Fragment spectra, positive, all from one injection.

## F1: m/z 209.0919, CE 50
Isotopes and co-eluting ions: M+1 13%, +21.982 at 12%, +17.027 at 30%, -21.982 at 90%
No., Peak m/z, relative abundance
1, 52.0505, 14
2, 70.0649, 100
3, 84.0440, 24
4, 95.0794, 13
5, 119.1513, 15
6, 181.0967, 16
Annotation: Peaks explained: 84.0440 C4H6NO+, 70.0649 C4H8N+. The ion is C10H13N2O3+. Confidence 1.00. Elutes at 1085 s.
Candidates, with the chance of each: 21% 1,7-diazatricyclo[7.3.0.03,7]dodecane-2,6,8-trione, O=C1C2CCC(=O)N2C(=O)C2CCCN12 as [M+H]+; 10% Cyclo(Pro-Glu), O=C(O)CCC1NC(=O)C2CCCN2C1=O as [M+H-H2O]+; 6% PyroGlu-Pro, O=C1CCC(C(=O)N2CCCC2C(=O)O)N1 as [M+H-H2O]+; 63% other

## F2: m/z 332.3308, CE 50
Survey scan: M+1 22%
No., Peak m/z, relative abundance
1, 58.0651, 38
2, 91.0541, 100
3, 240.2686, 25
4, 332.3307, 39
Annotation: The ion is C23H42N+. Confidence 1.00. Elutes at 1085 s.

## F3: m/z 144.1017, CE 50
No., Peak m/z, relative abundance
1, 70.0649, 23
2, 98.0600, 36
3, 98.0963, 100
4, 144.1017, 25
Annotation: Main product ions: 98.0963 C6H12N+, 98.0600 C5H8NO+, 70.0649 C4H8N+. The ion is C7H14NO2+. Confidence 1.00. Elutes at 1084 s.

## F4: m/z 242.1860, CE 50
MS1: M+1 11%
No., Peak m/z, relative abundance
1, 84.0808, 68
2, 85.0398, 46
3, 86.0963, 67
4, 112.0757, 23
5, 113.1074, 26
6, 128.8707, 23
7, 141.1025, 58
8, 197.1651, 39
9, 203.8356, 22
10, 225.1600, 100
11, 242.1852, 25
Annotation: Peaks explained: 225.1600 C12H21N2O2+, 86.0963 C5H12N+, 84.0808 C5H10N+. Likely formula C12H23N3O2 ([M+H]+, ion C12H24N3O2+). Confidence 0.74. Elutes at 1084 s.
Candidates for C12H23N3O2 [M+H]+, with the chance of each: 34% 3-(4-aminobutyl)-6-(2-methylpropyl)piperazine-2,5-dione, CC(C)CC1NC(=O)C(CCCCN)NC1=O; 12% 3-(4-aminobutyl)-6-[(2S)-butan-2-yl]piperazine-2,5-dione, CCC(C)C1NC(=O)C(CCCCN)NC1=O (in silico); 54% other

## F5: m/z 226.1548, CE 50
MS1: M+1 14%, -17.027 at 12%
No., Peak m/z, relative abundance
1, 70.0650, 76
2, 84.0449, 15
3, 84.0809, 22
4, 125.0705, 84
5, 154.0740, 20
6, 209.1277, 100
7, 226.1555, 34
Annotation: Fragment formulas: 209.1277 C11H17N2O2+, 125.0705 C6H9N2O+, 70.0650 C4H8N+. Likely formula C11H19N3O2 ([M+H]+, ion C11H20N3O2+). Class: Carboxylic acids and derivatives. Confidence 0.82. Elutes at 1085 s.
Candidates for C11H19N3O2 [M+H]+, with the chance of each: 30% NCCCCC1NC(=O)C2CCCN2C1=O; 70% other

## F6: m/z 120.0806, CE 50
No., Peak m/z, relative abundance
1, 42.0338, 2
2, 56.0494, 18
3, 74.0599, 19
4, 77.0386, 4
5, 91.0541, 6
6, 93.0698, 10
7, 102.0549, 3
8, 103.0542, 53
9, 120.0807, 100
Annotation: Fragments: 103.0542 C8H7+, 93.0698 C7H9+, 91.0541 C7H7+, 56.0494 C3H6N+. The ion is C8H10N+. May be an in-source fragment. Confidence 1.00. Elutes at 1086 s.

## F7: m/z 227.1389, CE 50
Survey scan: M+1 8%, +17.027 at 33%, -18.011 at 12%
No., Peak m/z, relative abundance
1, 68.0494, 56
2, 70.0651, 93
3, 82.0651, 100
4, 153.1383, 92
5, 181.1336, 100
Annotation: Assigned ions: 181.1336 C10H17N2O+, 153.1383 C9H17N2+, 82.0651 C5H8N+, 70.0651 C4H8N+. Likely formula C11H18N2O3 ([M+H]+, ion C11H19N2O3+). Confidence 0.95. Elutes at 1085 s.

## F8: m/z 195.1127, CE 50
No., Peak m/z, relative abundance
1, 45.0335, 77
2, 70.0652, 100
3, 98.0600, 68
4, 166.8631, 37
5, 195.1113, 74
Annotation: Peaks explained: 98.0600 C5H8NO+, 70.0652 C4H8N+, 45.0335 C2H5O+. The ion is C10H15N2O2+. Class: Carboxylic acids and derivatives. Confidence 0.99. Elutes at 1085 s.

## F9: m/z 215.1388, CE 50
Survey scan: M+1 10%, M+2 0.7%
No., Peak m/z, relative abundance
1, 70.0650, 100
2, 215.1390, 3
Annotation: Likely formula C10H18N2O3 ([M+H]+, ion C10H19N2O3+). Confidence 0.99. Elutes at 1086 s.
Candidates for C10H18N2O3 [M+H]+, with the chance of each: 12% H-Pro-Val-OH, CC(C)C(NC(=O)C1CCCN1)C(=O)O; 88% other

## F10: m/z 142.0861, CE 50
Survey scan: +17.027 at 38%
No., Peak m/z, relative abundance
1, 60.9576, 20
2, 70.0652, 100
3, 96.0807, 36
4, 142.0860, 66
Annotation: Peaks explained: 96.0807 C6H10N+, 70.0652 C4H8N+. The ion is C7H12NO2+. Confidence 1.00. Elutes at 1084 s.

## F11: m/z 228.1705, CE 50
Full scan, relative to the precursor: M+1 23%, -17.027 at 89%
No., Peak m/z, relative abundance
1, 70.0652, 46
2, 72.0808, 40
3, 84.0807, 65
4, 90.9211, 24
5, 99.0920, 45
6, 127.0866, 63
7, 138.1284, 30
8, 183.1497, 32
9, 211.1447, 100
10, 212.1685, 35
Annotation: Fragments: 211.1447 C11H19N2O2+, 127.0866 C6H11N2O+, 84.0807 C5H10N+, 70.0652 C4H8N+. The ion is C11H22N3O2+. Confidence 0.97. Elutes at 1085 s.

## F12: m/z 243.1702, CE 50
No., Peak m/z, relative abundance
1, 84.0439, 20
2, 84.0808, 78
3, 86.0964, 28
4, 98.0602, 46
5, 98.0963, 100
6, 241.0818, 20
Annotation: Fragment formulas: 98.0963 C6H12N+, 98.0602 C5H8NO+, 86.0964 C5H12N+, 84.0808 C5H10N+. The ion is C12H23N2O3+. Confidence 0.96. Elutes at 1085 s.

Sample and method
Sample origin: Escherichia coli
MS platform: Thermo Orbitrap Exploris 240
Time: 4 h
Strain: clinical isolate
Material: culture supernatant
Dose: 4x MIC
Dataset: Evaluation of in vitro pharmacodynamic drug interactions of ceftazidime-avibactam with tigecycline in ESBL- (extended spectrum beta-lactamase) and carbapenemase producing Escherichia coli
